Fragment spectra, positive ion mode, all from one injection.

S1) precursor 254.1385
86.0608   192 C4H8NO+ (C9H12O3 lost), 88.0764   63 C4H10NO+ (C9H10O3 lost)
96.0450   627 C5H6NO+ (C8H14O3 lost), 99.0811   318 C6H11O+ (C7H9NO3 lost)
112.0762   171 C6H10NO+ (C7H10O3 lost), 135.0808   73 C9H11O+ (C4H9NO3 lost)
135.0923   67, 141.0914   612 C8H13O2+ (C5H7NO2 lost)
147.0919   51, 149.1075   58
151.0757   163 C9H11O2+ (C4H9NO2 lost), 165.0792   51
165.1027   102, 166.0866   61 C9H12NO2+ (C4H8O2 lost)
176.1077   61 C11H14NO+ (C2H6O3 lost), 177.1030   436
194.1180   168 C11H16NO2+ (C2H4O2 lost), 195.1132   291
213.1238   58, 236.1288   999 C13H18NO3+ (H2O lost)
237.1244   335, 254.1388   286 C13H20NO4+ (precursor)
Assignment: Ion formula C13H20NO4+; adduct and structure open. (p = 0.98). It comes off at 7.5 min.

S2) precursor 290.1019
70.0660   82 C4H8N+, 86.0973   77
97.0290   53 C5H5O2+ (C10H11NO3 lost), 103.0549   75 C8H7+ (C7H9NO5 lost)
107.0497   95 C7H7O+ (C8H9NO4 lost), 124.0399   103 C6H6NO2+ (C9H10O3 lost)
131.0497   349 C9H7O+ (C6H9NO4 lost), 142.0504   358 C6H8NO3+ (C9H8O2 lost)
149.0603   87 C9H9O2+ (C6H7NO3 lost), 170.1181   62
179.0704   78 C10H11O3+ (C5H5NO2 lost), 180.0753   93
198.1135   61, 226.1079   76
230.0820   52 C13H12NO3+ (C2H4O2 lost), 244.0975   131 C14H14NO3+ (CH2O2 lost)
248.0916   58, 254.1027   67
262.0692   56, 272.0925   190 C15H14NO4+ (H2O lost)
272.1159   62, 290.1034   999 C15H16NO5+ (precursor)
Assignment: Ion formula C15H16NO5+; adduct and structure open. (p = 1.00). It comes off at 7.6 min.

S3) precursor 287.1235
69.0707   76 C5H9+, 70.0660   107 C4H8N+
72.0817   55 C4H10N+, 81.0341   47 C5H5O+
86.0972   112 C5H12N+, 97.0656   77 C6H9O+ (C6H10N2O5 lost)
116.0712   163 C5H10NO2+ (C7H9NO4 lost), 128.0711   915 C6H10NO2+ (C6H9NO4 lost)
143.0457   56 C5H7N2O3+ (C7H12O3 lost), 144.1023   142 C7H14NO2+ (C5H5NO4 lost)
157.0615   48 C6H9N2O3+ (C6H10O3 lost), 158.0966   57 C11H12N+ (CH7NO6 lost)
171.0407   75 C6H7N2O4+ (C6H12O2 lost), 185.0562   200 C7H9N2O4+ (C5H10O2 lost)
199.1081   999 C9H15N2O3+ (C3H4O3 lost), 223.1087   107 C11H15N2O3+ (CH2O2 + H2O lost)
227.1032   139 C10H15N2O4+ (C2H4O2 lost), 241.1156   58
246.0773   64, 259.1060   265 C11H17NO6+•
269.1130   361, 270.1150   70
Assignment: C12H19N2O6+; most likely C12H18N2O6 as [M+H]+. No structure assigned. (p = 0.92). It comes off at 7.5 min.

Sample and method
Source given for the study: cereal vinegar sediment (food)
Mass spectrometer: Q Exactive HF-X
Study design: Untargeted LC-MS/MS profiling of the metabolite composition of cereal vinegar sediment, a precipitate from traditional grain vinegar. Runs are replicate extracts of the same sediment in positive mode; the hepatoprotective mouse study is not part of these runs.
Method: positive mode, HSS T3, Q Exactive HF-X
Extract: 80% methanol
Material: cereal vinegar sediment
Study: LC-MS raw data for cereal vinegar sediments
